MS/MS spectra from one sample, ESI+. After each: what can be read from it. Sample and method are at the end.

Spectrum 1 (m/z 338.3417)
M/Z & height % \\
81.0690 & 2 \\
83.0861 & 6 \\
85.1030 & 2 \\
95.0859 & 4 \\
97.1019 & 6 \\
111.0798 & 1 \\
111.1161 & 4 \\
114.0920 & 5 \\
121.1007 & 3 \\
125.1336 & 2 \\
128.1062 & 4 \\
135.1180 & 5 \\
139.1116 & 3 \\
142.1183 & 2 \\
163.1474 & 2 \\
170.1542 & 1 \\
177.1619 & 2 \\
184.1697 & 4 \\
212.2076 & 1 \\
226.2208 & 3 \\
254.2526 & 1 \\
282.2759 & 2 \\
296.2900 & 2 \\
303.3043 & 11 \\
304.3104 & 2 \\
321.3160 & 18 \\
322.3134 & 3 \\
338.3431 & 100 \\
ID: C22H44NO+; most likely C22H43NO as [M+H]+. No structure assigned. Class: Fatty Acyls. Confidence 0.95. Eluted at 8.3 min.
Annotated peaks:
  338.3431 C22H44NO+ precursor
  321.3160 C22H41O+ (NH3 lost)
  303.3043 C22H39+ (H2O + NH3 lost)
  184.1697 C11H22NO+
  170.1542 C10H20NO+
  163.1474 C12H19+
  139.1116 C9H15O+
  128.1062 C7H14NO+
  121.1007 C9H13+
  114.0920 C6H12NO+
  111.1161 C8H15+
  111.0798 C7H11O+
  97.1019 C7H13+
  95.0859 C7H11+
  83.0861 C6H11+
  81.0690 C6H9+

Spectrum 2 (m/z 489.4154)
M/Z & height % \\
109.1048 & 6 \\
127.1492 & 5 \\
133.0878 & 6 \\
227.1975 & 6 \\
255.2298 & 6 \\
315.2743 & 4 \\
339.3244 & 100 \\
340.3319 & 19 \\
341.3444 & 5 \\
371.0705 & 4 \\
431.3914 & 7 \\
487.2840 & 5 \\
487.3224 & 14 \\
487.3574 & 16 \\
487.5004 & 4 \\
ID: C28H57O6+; most likely C28H56O6 as [M+H]+. No structure assigned. Class: Fatty Acyls. Confidence 0.91. Eluted at 8.7 min.
Annotated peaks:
  339.3244 C22H43O2+
  255.2298 C16H31O2+
Possible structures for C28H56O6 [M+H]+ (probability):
  CCCCCCCCCCCCCCCCCCCC(=O)OCCOCCOCCOCCO (in silico): 14%
  CCCCCCCCC=CCCCCCCCCOCCOCCOCCOCCOCCO: 3%
  not listed: 83%

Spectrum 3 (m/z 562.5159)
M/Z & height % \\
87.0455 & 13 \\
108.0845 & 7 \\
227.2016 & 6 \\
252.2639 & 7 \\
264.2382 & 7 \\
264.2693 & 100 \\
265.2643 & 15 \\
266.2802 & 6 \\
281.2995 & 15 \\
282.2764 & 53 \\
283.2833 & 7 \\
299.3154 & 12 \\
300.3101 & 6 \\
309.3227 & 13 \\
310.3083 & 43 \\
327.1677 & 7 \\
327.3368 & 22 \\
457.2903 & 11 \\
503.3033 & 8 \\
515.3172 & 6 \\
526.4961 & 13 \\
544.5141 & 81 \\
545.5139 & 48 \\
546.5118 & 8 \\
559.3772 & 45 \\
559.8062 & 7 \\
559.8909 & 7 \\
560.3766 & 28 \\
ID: Fragments are those of a ceramide. Mass fits Cer 18:1;O2/18:2, C36H67NO3, as [M+H]+. Eluted at 9.4 min.
Annotated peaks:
  545.5139 C36H67NO2+•
  526.4961 C36H64NO+ (2 H2O lost)
  310.3083 C20H40NO+
  264.2693 C18H34N+

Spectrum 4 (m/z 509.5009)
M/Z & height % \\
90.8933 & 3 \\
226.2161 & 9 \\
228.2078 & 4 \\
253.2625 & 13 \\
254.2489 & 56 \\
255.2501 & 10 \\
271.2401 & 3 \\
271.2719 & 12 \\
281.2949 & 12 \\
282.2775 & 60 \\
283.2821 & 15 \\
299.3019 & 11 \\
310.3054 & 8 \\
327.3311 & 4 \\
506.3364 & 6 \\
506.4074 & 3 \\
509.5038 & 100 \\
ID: C32H65N2O2+; most likely C32H64N2O2 as [M+H]+. No structure assigned. Class: Fatty Acyls. Confidence 0.93. Eluted at 9.7 min.
Annotated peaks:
  509.5038 C32H65N2O2+ precursor
  282.2775 C18H36NO+
  281.2949 C18H37N2+
  271.2401 C20H31+
  254.2489 C16H32NO+
  253.2625 C16H33N2+
  226.2161 C14H28NO+
Possible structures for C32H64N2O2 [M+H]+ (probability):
  N-[2-(tetradecanoylamino)ethyl]hexadecanamide, CCCCCCCCCCCCCCCC(=O)NCCNC(=O)CCCCCCCCCCCCC: 50%
  not listed: 50%

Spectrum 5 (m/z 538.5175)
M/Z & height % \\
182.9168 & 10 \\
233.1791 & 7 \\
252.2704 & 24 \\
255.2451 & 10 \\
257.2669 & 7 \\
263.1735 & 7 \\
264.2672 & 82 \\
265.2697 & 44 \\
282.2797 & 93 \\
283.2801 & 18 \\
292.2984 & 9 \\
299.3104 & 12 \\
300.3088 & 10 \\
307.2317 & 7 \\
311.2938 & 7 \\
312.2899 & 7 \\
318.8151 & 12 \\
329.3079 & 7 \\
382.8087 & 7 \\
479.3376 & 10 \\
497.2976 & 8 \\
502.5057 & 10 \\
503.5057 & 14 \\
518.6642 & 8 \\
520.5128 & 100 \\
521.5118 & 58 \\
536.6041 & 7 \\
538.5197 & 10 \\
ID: Head-group and chain ions give ceramide: Cer 18:1;O2/16:0, C34H67NO3, [M+H]+. Double-bond positions are not determined. Eluted at 9.9 min.
Annotated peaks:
  538.5197 C34H68NO3+ precursor
  312.2899 C19H38NO2+
  311.2938 C20H39O2+
  292.2984 C20H38N+
  282.2797 C18H36NO+
  264.2672 C18H34N+

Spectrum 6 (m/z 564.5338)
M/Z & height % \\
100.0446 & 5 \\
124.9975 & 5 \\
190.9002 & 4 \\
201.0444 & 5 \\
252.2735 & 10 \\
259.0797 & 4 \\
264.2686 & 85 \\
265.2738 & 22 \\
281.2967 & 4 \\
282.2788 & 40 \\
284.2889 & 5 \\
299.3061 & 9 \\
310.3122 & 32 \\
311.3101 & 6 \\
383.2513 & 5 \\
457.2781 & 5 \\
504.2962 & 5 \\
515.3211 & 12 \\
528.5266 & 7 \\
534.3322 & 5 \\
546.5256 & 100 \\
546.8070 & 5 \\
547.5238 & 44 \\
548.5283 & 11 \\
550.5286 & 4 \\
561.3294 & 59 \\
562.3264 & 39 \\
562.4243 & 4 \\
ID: Fragments are those of a ceramide. Mass fits Cer 18:1;O2/18:1, C36H69NO3, as [M+H]+. Eluted at 9.9 min.
Annotated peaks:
  546.5256 C36H68NO2+ (H2O lost)
  282.2788 C18H36NO+
  264.2686 C18H34N+

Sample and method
Sample origin: Homo sapiens
Acquired on: maXis impact HD
Material: stool (fecal swab)
Extract: 90% ethanol-water
Method: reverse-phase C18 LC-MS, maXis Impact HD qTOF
Data set: American Gut Phase 1 - Metabolomics
Keywords: human, stool, fecal, metabolome
Repository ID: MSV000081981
